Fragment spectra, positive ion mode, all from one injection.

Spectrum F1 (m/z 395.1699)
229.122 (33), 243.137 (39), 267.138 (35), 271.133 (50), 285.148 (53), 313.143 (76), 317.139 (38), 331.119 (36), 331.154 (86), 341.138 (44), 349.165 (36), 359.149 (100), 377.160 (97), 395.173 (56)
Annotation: Unassigned. Eluted at 5.4 min.

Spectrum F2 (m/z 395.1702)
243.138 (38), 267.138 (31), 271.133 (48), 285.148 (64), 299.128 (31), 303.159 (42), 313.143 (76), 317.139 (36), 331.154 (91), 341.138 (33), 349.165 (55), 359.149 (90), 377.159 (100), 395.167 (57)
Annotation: Not annotated. Eluted at 5.6 min.

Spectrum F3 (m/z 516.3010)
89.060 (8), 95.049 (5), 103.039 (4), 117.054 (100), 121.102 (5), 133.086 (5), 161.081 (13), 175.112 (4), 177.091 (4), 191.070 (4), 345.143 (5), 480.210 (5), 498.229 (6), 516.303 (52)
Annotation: C22H46NO12+; most likely C22H42O12 as [M+NH4]+. No structure assigned. Eluted at 5.4 min.
Peak formulas, by exact mass: m/z 516.303 C22H46NO12+ precursor; m/z 191.070 C11H11O3+; m/z 177.091 C11H13O2+; m/z 161.081 C7H13O4+; m/z 133.086 C6H13O3+; m/z 121.102 C9H13+; m/z 117.054 C5H9O3+; m/z 95.049 C6H7O+; m/z 89.060 C4H9O2+

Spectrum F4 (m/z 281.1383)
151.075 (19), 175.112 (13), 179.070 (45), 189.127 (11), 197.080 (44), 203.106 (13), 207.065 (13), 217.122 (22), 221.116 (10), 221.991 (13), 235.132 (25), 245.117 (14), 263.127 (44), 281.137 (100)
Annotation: C15H21O5+; most likely C15H20O5 as [M+H]+. No structure assigned. Eluted at 5.6 min.
Peak formulas, by exact mass: m/z 281.137 C15H21O5+ precursor; m/z 263.127 C15H19O4+ loss of H2O; m/z 245.117 C15H17O3+ loss of 2 H2O; m/z 235.132 C14H19O3+ loss of CH2O2; m/z 221.116 C13H17O3+ loss of C2H4O2; m/z 217.122 C14H17O2+ loss of CH2O2 + H2O; m/z 207.065 C11H11O4+ loss of C4H10O; m/z 203.106 C13H15O2+ loss of C2H6O3; m/z 197.080 C10H13O4+ loss of C5H8O; m/z 189.127 C13H17O+ loss of C2H4O4; m/z 179.070 C10H11O3+; m/z 175.112 C12H15O+; m/z 151.075 C9H11O2+

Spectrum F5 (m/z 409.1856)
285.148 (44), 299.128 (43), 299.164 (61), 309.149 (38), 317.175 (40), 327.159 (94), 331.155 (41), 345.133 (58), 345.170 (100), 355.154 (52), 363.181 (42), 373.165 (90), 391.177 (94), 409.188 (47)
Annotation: C21H29O8+; most likely C21H28O8 as [M+H]+. No structure assigned. Eluted at 5.8 min.
Peak formulas, by exact mass: m/z 409.188 C21H29O8+ precursor; m/z 373.165 C21H25O6+ loss of 2 H2O; m/z 355.154 C21H23O5+ loss of 3 H2O; m/z 345.170 C20H25O5+ loss of CH2O2 + H2O; m/z 345.133 C19H21O6+ loss of C2H8O2; m/z 331.155 C19H23O5+ loss of C2H6O3; m/z 327.159 C20H23O4+ loss of CH6O4; m/z 317.175 C19H25O4+ loss of C2H4O4; m/z 309.149 C20H21O3+; m/z 299.164 C19H23O3+; m/z 299.128 C18H19O4+; m/z 285.148 C18H21O3+

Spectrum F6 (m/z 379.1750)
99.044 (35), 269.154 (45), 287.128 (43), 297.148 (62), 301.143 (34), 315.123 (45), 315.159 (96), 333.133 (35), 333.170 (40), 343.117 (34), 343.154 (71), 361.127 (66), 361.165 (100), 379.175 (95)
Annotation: C20H27O7+; most likely C20H26O7 as [M+H]+. No structure assigned. Eluted at 5.4 min.
Peak formulas, by exact mass: m/z 379.175 C20H27O7+ precursor; m/z 361.165 C20H25O6+ loss of H2O; m/z 343.154 C20H23O5+ loss of 2 H2O; m/z 333.170 C19H25O5+ loss of CH2O2; m/z 333.133 C18H21O6+ loss of C2H6O; m/z 315.159 C19H23O4+ loss of CH2O2 + H2O; m/z 315.123 C18H19O5+ loss of C2H8O2; m/z 301.143 C18H21O4+ loss of C2H6O3; m/z 297.148 C19H21O3+ loss of CH6O4; m/z 287.128 C17H19O4+ loss of C3H8O3; m/z 269.154 C18H21O2+; m/z 99.044 C5H7O2+

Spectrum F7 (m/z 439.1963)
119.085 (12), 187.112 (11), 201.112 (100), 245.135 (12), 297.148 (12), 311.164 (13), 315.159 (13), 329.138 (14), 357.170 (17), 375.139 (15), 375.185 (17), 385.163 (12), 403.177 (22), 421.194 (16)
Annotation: Composition C22H31O9+; not identified further. This ion alone may not settle the call. Eluted at 5.9 min.
Peak formulas, by exact mass: m/z 357.170 C21H25O5+ loss of CH6O4; m/z 329.138 C19H21O5+; m/z 315.159 C19H23O4+; m/z 311.164 C20H23O3+; m/z 297.148 C19H21O3+; m/z 201.112 C10H17O4+; m/z 187.112 C13H15O+; m/z 119.085 C9H11+

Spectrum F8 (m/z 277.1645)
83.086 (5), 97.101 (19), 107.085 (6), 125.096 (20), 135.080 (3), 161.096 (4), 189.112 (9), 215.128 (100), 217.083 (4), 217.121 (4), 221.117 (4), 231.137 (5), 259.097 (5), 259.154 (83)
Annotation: C13H25O6+; most likely C13H24O6 as [M+H]+. No structure assigned. Eluted at 5.8 min.
Structure candidates for C13H24O6 [M+H]+, most likely first: bis(2-hydroxyethyl) nonanedioate, O=C(CCCCCCCC(=O)OCCO)OCCO: 0.48; 9-[2-(2-hydroxyethoxy)ethoxy]-9-oxononanoic acid, O=C(O)CCCCCCCC(=O)OCCOCCO: 0.10; not listed: 0.42
Peak formulas, by exact mass: m/z 259.154 C13H23O5+ loss of H2O; m/z 215.128 C11H19O4+ loss of C2H6O2; m/z 189.112 C9H17O4+ loss of C4H8O2; m/z 125.096 C8H13O+; m/z 107.085 C8H11+; m/z 97.101 C7H13+; m/z 83.086 C6H11+

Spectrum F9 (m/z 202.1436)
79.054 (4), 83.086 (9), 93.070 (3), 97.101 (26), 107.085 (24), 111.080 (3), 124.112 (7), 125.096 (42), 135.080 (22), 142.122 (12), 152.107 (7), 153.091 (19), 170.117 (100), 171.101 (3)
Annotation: Composition C10H20NO3+; not identified further. Class: Fatty Acyls. Eluted at 5.6 min.
Peak formulas, by exact mass: m/z 170.117 C9H16NO2+ loss of CH4O; m/z 153.091 C9H13O2+ loss of CH7NO; m/z 152.107 C9H14NO+ loss of CH6O2; m/z 142.122 C8H16NO+ loss of C2H4O2; m/z 135.080 C9H11O+ loss of CH9NO2; m/z 125.096 C8H13O+ loss of C2H7NO2; m/z 124.112 C8H14N+ loss of C2H6O3; m/z 107.085 C8H11+ loss of C2H9NO3; m/z 97.101 C7H13+; m/z 83.086 C6H11+; m/z 79.054 C6H7+

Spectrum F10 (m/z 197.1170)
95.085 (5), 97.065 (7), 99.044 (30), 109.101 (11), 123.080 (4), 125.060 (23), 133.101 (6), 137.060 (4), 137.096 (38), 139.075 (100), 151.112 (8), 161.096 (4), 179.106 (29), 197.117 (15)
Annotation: Composition C11H17O3+; not identified further. Eluted at 5.7 min.
Peak formulas, by exact mass: m/z 197.117 C11H17O3+ precursor; m/z 179.106 C11H15O2+ loss of H2O; m/z 161.096 C11H13O+ loss of 2 H2O; m/z 151.112 C10H15O+ loss of CH2O2; m/z 139.075 C8H11O2+ loss of C3H6O; m/z 137.096 C9H13O+ loss of C2H4O2; m/z 133.101 C10H13+ loss of CH2O2 + H2O; m/z 125.060 C7H9O2+ loss of C4H8O; m/z 123.080 C8H11O+ loss of C3H6O2; m/z 109.101 C8H13+ loss of C3H4O3; m/z 99.044 C5H7O2+ loss of C6H10O; m/z 97.065 C6H9O+; m/z 95.085 C7H11+

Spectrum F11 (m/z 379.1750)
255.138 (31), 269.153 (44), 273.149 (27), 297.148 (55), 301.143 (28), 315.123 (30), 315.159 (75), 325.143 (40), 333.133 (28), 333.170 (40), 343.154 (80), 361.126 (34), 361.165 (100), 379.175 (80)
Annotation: Composition C20H27O7+; not identified further. Eluted at 5.7 min.
Peak formulas, by exact mass: m/z 379.175 C20H27O7+ precursor; m/z 361.165 C20H25O6+ loss of H2O; m/z 343.154 C20H23O5+ loss of 2 H2O; m/z 333.170 C19H25O5+ loss of CH2O2; m/z 333.133 C18H21O6+ loss of C2H6O; m/z 325.143 C20H21O4+ loss of 3 H2O; m/z 315.159 C19H23O4+ loss of CH2O2 + H2O; m/z 315.123 C18H19O5+ loss of C2H8O2; m/z 301.143 C18H21O4+ loss of C2H6O3; m/z 297.148 C19H21O3+ loss of CH6O4; m/z 273.149 C17H21O3+; m/z 269.153 C18H21O2+; m/z 255.138 C17H19O2+

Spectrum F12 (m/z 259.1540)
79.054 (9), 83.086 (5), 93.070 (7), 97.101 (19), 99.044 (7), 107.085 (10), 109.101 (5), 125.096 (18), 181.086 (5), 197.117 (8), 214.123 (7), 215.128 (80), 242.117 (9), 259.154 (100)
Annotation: Composition C13H23O5+; not identified further. Eluted at 5.8 min.
Peak formulas, by exact mass: m/z 259.154 C13H23O5+ precursor; m/z 215.128 C11H19O4+ loss of C2H4O; m/z 197.117 C11H17O3+ loss of C2H6O2; m/z 181.086 C10H13O3+ loss of C3H10O2; m/z 125.096 C8H13O+; m/z 109.101 C8H13+; m/z 107.085 C8H11+; m/z 99.044 C5H7O2+; m/z 97.101 C7H13+; m/z 93.070 C7H9+; m/z 83.086 C6H11+; m/z 79.054 C6H7+

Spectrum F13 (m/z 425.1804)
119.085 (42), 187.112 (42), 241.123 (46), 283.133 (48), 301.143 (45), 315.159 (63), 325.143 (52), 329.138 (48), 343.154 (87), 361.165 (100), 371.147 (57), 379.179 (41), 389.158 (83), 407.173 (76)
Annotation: C21H29O9+; most likely C21H28O9 as [M+H]+. No structure assigned. Class: Prenol lipids. Eluted at 5.6 min.
Peak formulas, by exact mass: m/z 389.158 C21H25O7+ loss of 2 H2O; m/z 361.165 C20H25O6+ loss of CH2O2 + H2O; m/z 343.154 C20H23O5+ loss of CH6O4; m/z 329.138 C19H21O5+ loss of C2H8O4; m/z 325.143 C20H21O4+; m/z 315.159 C19H23O4+; m/z 301.143 C18H21O4+; m/z 283.133 C18H19O3+; m/z 241.123 C16H17O2+; m/z 187.112 C13H15O+; m/z 119.085 C9H11+

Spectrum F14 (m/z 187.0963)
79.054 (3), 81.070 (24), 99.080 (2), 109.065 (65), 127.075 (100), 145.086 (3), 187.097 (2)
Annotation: Composition C9H15O4+; not identified further. Eluted at 5.3 min.
Peak formulas, by exact mass: m/z 187.097 C9H15O4+ precursor; m/z 127.075 C7H11O2+ loss of C2H4O2; m/z 109.065 C7H9O+ loss of C2H6O3; m/z 81.070 C6H9+

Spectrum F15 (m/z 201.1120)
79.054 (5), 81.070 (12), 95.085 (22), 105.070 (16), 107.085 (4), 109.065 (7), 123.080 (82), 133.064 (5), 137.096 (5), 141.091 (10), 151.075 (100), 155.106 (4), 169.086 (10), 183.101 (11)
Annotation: Composition C10H17O4+; not identified further. Eluted at 5.8 min.
Peak formulas, by exact mass: m/z 183.101 C10H15O3+ loss of H2O; m/z 169.086 C9H13O3+ loss of CH4O; m/z 151.075 C9H11O2+ loss of CH6O2; m/z 141.091 C8H13O2+ loss of C2H4O2; m/z 137.096 C9H13O+ loss of CH2O2 + H2O; m/z 133.064 C9H9O+ loss of CH8O3; m/z 123.080 C8H11O+ loss of C2H6O3; m/z 109.065 C7H9O+ loss of C3H8O3; m/z 105.070 C8H9+ loss of C2H8O4; m/z 95.085 C7H11+; m/z 81.070 C6H9+; m/z 79.054 C6H7+

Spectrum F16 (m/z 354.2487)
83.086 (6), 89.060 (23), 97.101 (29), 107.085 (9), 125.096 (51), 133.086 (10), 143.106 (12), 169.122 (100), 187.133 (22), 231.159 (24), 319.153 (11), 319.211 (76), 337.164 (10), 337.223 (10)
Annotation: C16H36NO7+; most likely C16H32O7 as [M+NH4]+. No structure assigned. Eluted at 5.9 min.
Peak formulas, by exact mass: m/z 337.223 C16H33O7+ loss of NH3; m/z 319.211 C16H31O6+ loss of H2O + NH3; m/z 187.133 C10H19O3+; m/z 169.122 C10H17O2+; m/z 143.106 C8H15O2+; m/z 133.086 C6H13O3+; m/z 125.096 C8H13O+; m/z 107.085 C8H11+; m/z 97.101 C7H13+; m/z 89.060 C4H9O2+; m/z 83.086 C6H11+

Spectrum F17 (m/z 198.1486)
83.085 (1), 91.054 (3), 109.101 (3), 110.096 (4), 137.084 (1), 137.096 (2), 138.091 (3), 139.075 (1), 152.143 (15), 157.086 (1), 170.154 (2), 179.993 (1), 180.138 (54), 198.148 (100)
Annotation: Composition C11H20NO2+; not identified further. Eluted at 5.5 min.
Peak formulas, by exact mass: m/z 198.148 C11H20NO2+ precursor; m/z 180.138 C11H18NO+ loss of H2O; m/z 152.143 C10H18N+ loss of CH2O2; m/z 138.091 C8H12NO+ loss of C3H8O; m/z 110.096 C7H12N+ loss of C4H8O2; m/z 109.101 C8H13+ loss of C3H7NO2; m/z 91.054 C7H7+

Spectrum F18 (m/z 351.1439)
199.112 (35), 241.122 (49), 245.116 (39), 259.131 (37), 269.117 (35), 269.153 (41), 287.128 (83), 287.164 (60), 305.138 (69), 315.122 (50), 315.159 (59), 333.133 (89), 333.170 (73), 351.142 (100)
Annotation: Composition C18H23O7+; not identified further. Eluted at 5.4 min.
Peak formulas, by exact mass: m/z 351.142 C18H23O7+ precursor; m/z 333.133 C18H21O6+ loss of H2O; m/z 315.122 C18H19O5+ loss of 2 H2O; m/z 305.138 C17H21O5+ loss of CH2O2; m/z 287.128 C17H19O4+ loss of CH2O2 + H2O; m/z 269.117 C17H17O3+ loss of CH6O4; m/z 245.116 C15H17O3+; m/z 241.122 C16H17O2+; m/z 199.112 C14H15O+

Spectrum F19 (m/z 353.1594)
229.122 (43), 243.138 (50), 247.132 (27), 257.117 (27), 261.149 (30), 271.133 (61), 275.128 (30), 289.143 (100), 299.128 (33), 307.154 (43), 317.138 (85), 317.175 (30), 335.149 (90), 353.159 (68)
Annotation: C18H25O7+; most likely C18H24O7 as [M+H]+. No structure assigned. Eluted at 5.4 min.
Peak formulas, by exact mass: m/z 353.159 C18H25O7+ precursor; m/z 335.149 C18H23O6+ loss of H2O; m/z 317.138 C18H21O5+ loss of 2 H2O; m/z 307.154 C17H23O5+ loss of CH2O2; m/z 299.128 C18H19O4+ loss of 3 H2O; m/z 289.143 C17H21O4+ loss of CH2O2 + H2O; m/z 275.128 C16H19O4+ loss of C2H6O3; m/z 271.133 C17H19O3+ loss of CH6O4; m/z 261.149 C16H21O3+ loss of C2H4O4; m/z 257.117 C16H17O3+ loss of C2H8O4; m/z 247.132 C15H19O3+; m/z 243.138 C16H19O2+; m/z 229.122 C15H17O2+

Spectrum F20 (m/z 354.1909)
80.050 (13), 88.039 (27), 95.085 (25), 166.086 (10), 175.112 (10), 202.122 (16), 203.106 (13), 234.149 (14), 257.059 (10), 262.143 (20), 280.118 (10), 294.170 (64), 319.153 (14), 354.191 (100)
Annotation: Composition C18H28NO6+; not identified further. Eluted at 5.7 min.
Peak formulas, by exact mass: m/z 354.191 C18H28NO6+ precursor; m/z 319.153 C18H23O5+ loss of H2O + NH3; m/z 294.170 C16H24NO4+ loss of C2H4O2; m/z 280.118 C14H18NO5+ loss of C4H10O; m/z 262.143 C15H20NO3+ loss of C3H8O3; m/z 234.149 C14H20NO2+; m/z 203.106 C13H15O2+; m/z 202.122 C13H16NO+; m/z 175.112 C12H15O+; m/z 166.086 C9H12NO2+; m/z 95.085 C7H11+; m/z 88.039 C3H6NO2+; m/z 80.050 C5H6N+

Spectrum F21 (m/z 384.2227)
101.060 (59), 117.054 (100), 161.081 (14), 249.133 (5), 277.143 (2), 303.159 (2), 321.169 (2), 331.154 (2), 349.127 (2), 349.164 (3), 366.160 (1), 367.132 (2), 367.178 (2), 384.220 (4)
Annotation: C16H34NO9+; most likely C16H30O9 as [M+NH4]+. No structure assigned. Eluted at 5.8 min.
Structure candidates for C16H30O9 [M+NH4]+, most likely first: CCOC(=O)CCOCCOCCOCCOCCOCC(=O)OC: 0.10; COC(=O)COCCOCCOCCOCCOCCOCC(C)=O (in silico): 0.05; not listed: 0.85
Peak formulas, by exact mass: m/z 384.220 C16H34NO9+ precursor; m/z 249.133 C11H21O6+; m/z 161.081 C7H13O4+; m/z 117.054 C5H9O3+; m/z 101.060 C5H9O2+

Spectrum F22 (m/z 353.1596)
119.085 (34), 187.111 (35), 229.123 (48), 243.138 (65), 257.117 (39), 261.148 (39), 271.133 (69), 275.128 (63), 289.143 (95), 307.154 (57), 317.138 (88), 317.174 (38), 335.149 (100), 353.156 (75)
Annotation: No confident match or formula. Eluted at 5.7 min.

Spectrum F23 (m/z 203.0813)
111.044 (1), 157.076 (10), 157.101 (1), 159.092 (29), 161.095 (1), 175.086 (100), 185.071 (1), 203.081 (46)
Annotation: C11H11N2O2+; most likely C11H10N2O2 as [M+H]+. No structure assigned. Eluted at 5.8 min.
Structure candidates for C11H10N2O2 [M+H]+, most likely first: 6,7-dimethylquinoxaline-2-carboxylic acid, Cc1cc2ncc(C(=O)O)nc2cc1C: 0.29; not listed: 0.71
Peak formulas, by exact mass: m/z 203.081 C11H11N2O2+ precursor; m/z 175.086 C10H11N2O+ loss of CO; m/z 159.092 C10H11N2+ loss of CO2; m/z 157.076 C10H9N2+ loss of CH2O2

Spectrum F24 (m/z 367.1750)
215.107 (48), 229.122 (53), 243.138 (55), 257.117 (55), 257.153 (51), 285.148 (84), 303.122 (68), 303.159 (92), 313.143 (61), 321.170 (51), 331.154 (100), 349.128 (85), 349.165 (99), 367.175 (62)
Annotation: C19H27O7+; most likely C19H26O7 as [M+H]+. No structure assigned. Eluted at 5.5 min.
Peak formulas, by exact mass: m/z 367.175 C19H27O7+ precursor; m/z 349.165 C19H25O6+ loss of H2O; m/z 331.154 C19H23O5+ loss of 2 H2O; m/z 321.170 C18H25O5+ loss of CH2O2; m/z 313.143 C19H21O4+ loss of 3 H2O; m/z 303.159 C18H23O4+ loss of CH2O2 + H2O; m/z 303.122 C17H19O5+ loss of C2H8O2; m/z 285.148 C18H21O3+ loss of CH6O4; m/z 257.153 C17H21O2+; m/z 257.117 C16H17O3+; m/z 243.138 C16H19O2+; m/z 229.122 C15H17O2+; m/z 215.107 C14H15O2+

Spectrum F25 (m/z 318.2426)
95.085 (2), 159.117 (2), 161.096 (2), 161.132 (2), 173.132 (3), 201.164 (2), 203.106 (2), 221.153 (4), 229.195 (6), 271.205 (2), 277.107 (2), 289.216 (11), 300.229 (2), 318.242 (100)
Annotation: Composition C20H32NO2+; not identified further. Eluted at 5.4 min.
Peak formulas, by exact mass: m/z 318.242 C20H32NO2+ precursor; m/z 289.216 C19H29O2+ loss of CH3N; m/z 271.205 C19H27O+ loss of CH5NO; m/z 229.195 C17H25+ loss of C3H7NO2; m/z 221.153 C14H21O2+ loss of C6H11N; m/z 203.106 C13H15O2+; m/z 201.164 C15H21+; m/z 173.132 C13H17+; m/z 161.132 C12H17+; m/z 161.096 C11H13O+; m/z 159.117 C12H15+; m/z 95.085 C7H11+

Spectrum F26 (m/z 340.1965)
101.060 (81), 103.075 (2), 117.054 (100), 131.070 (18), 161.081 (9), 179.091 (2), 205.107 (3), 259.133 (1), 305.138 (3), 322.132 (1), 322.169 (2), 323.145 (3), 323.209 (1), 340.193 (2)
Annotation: C14H30NO8+; most likely C14H26O8 as [M+NH4]+. No structure assigned. Eluted at 5.6 min.
Structure candidates for C14H26O8 [M+NH4]+, most likely first: COC(=O)COCCOCCOCCOCCOCC(C)=O (in silico): 0.13; COC(=O)CCOCCOCCOCCOCCC(=O)OC: 0.03; O=CCCOCCOCCOCCOCCOCCC(=O)O: 0.03; not listed: 0.81
Peak formulas, by exact mass: m/z 340.193 C14H30NO8+ precursor; m/z 161.081 C7H13O4+; m/z 131.070 C6H11O3+; m/z 117.054 C5H9O3+; m/z 101.060 C5H9O2+

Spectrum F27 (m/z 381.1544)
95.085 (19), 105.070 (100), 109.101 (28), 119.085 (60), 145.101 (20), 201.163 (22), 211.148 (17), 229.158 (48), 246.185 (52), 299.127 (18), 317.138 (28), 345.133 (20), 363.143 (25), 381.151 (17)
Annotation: C19H25O8+; most likely C19H24O8 as [M+H]+. No structure assigned. Eluted at 5.3 min.
Peak formulas, by exact mass: m/z 381.151 C19H25O8+ precursor; m/z 363.143 C19H23O7+ loss of H2O; m/z 345.133 C19H21O6+ loss of 2 H2O; m/z 317.138 C18H21O5+ loss of CH2O2 + H2O; m/z 299.127 C18H19O4+ loss of CH6O4; m/z 229.158 C16H21O+; m/z 211.148 C16H19+; m/z 201.163 C15H21+; m/z 145.101 C11H13+; m/z 119.085 C9H11+; m/z 109.101 C8H13+; m/z 105.070 C8H9+; m/z 95.085 C7H11+

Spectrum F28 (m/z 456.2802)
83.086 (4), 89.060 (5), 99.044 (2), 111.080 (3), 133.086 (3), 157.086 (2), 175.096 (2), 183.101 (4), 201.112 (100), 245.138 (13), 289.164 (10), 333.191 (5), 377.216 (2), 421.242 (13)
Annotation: C20H42NO10+; most likely C20H38O10 as [M+NH4]+. No structure assigned. Eluted at 5.9 min.
Structure candidates for C20H38O10 [M+NH4]+, most likely first: O=C(O)CCCCCCC(=O)OCCOCCOCCOCCOCCOCCO (in silico): 0.18; not listed: 0.82
Peak formulas, by exact mass: m/z 421.242 C20H37O9+ loss of H2O + NH3; m/z 245.138 C12H21O5+; m/z 201.112 C10H17O4+; m/z 183.101 C10H15O3+; m/z 89.060 C4H9O2+

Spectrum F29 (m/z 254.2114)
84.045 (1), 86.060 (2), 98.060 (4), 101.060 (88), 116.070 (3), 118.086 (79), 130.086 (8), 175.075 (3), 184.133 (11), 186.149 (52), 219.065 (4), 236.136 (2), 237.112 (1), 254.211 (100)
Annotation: Composition C15H28NO2+; not identified further. Eluted at 5.8 min.
Peak formulas, by exact mass: m/z 254.211 C15H28NO2+ precursor; m/z 186.149 C10H20NO2+ loss of C5H8; m/z 184.133 C10H18NO2+ loss of C5H10; m/z 130.086 C6H12NO2+; m/z 118.086 C5H12NO2+; m/z 101.060 C5H9O2+; m/z 98.060 C5H8NO+

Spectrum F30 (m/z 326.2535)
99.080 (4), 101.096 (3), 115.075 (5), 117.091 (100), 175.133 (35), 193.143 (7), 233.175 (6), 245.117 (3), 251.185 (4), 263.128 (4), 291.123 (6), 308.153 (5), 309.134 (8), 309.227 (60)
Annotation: C15H36NO6+; most likely C15H32O6 as [M+NH4]+. No structure assigned. Eluted at 5.4 min.
Peak formulas, by exact mass: m/z 309.227 C15H33O6+ loss of NH3; m/z 233.175 C12H25O4+ loss of C3H11NO2; m/z 193.143 C9H21O4+; m/z 175.133 C9H19O3+; m/z 117.091 C6H13O2+; m/z 115.075 C6H11O2+

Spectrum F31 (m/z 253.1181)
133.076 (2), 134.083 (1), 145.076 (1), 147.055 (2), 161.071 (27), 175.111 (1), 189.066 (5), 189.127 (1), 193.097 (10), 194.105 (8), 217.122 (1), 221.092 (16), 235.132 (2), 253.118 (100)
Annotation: C12H17N2O4+; most likely C12H16N2O4 as [M+H]+. No structure assigned. Eluted at 5.6 min.
Structure candidates for C12H16N2O4 [M+H]+, most likely first: methyl 3-[5-(3-methoxy-3-oxopropyl)pyrazin-2-yl]propanoate, COC(=O)CCc1cnc(CCC(=O)OC)cn1: 0.11; not listed: 0.89
Peak formulas, by exact mass: m/z 253.118 C12H17N2O4+ precursor; m/z 221.092 C11H13N2O3+ loss of CH4O; m/z 194.105 C10H14N2O2+•; m/z 193.097 C10H13N2O2+ loss of C2H4O2; m/z 189.066 C10H9N2O2+ loss of C2H8O2; m/z 161.071 C9H9N2O+ loss of C3H8O3; m/z 147.055 C8H7N2O+; m/z 133.076 C8H9N2+

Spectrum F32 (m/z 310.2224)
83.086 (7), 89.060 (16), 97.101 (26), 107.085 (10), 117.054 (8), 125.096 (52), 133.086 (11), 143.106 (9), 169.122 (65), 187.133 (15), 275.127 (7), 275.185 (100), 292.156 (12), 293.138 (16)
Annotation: C14H32NO6+; most likely C14H28O6 as [M+NH4]+. No structure assigned. Eluted at 5.7 min.
Structure candidates for C14H28O6 [M+NH4]+, most likely first: O=C(CCCCCCCO)OCCOCCOCCO (in silico): 0.10; CCC(O)CCCCC(=O)OCCOCCOCCO (in silico): 0.03; not listed: 0.87
Peak formulas, by exact mass: m/z 275.185 C14H27O5+ loss of H2O + NH3; m/z 169.122 C10H17O2+; m/z 143.106 C8H15O2+; m/z 133.086 C6H13O3+; m/z 125.096 C8H13O+; m/z 117.054 C5H9O3+; m/z 107.085 C8H11+; m/z 97.101 C7H13+; m/z 89.060 C4H9O2+; m/z 83.086 C6H11+

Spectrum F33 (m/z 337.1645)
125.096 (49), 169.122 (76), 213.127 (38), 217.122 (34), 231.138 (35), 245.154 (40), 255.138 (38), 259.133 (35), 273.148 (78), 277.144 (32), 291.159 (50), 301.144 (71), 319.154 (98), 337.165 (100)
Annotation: Composition C18H25O6+; not identified further. Eluted at 5.9 min.
Peak formulas, by exact mass: m/z 337.165 C18H25O6+ precursor; m/z 319.154 C18H23O5+ loss of H2O; m/z 301.144 C18H21O4+ loss of 2 H2O; m/z 291.159 C17H23O4+ loss of CH2O2; m/z 277.144 C16H21O4+ loss of C2H4O2; m/z 273.148 C17H21O3+ loss of CH2O2 + H2O; m/z 259.133 C16H19O3+ loss of C2H6O3; m/z 255.138 C17H19O2+ loss of CH6O4; m/z 245.154 C16H21O2+ loss of C2H4O4; m/z 231.138 C15H19O2+; m/z 217.122 C14H17O2+; m/z 213.127 C15H17O+; m/z 169.122 C10H17O2+; m/z 125.096 C8H13O+

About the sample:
Source given for the study: environmental samples
MS platform: Q Exactive
Preparation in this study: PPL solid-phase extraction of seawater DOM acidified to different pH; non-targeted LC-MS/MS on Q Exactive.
This injection: material: seawater dissolved organic matter; treatment: sample pH 3 before extraction; setting: coastal pier, seawater; extract: PPL solid-phase extraction at pH 3
Dataset: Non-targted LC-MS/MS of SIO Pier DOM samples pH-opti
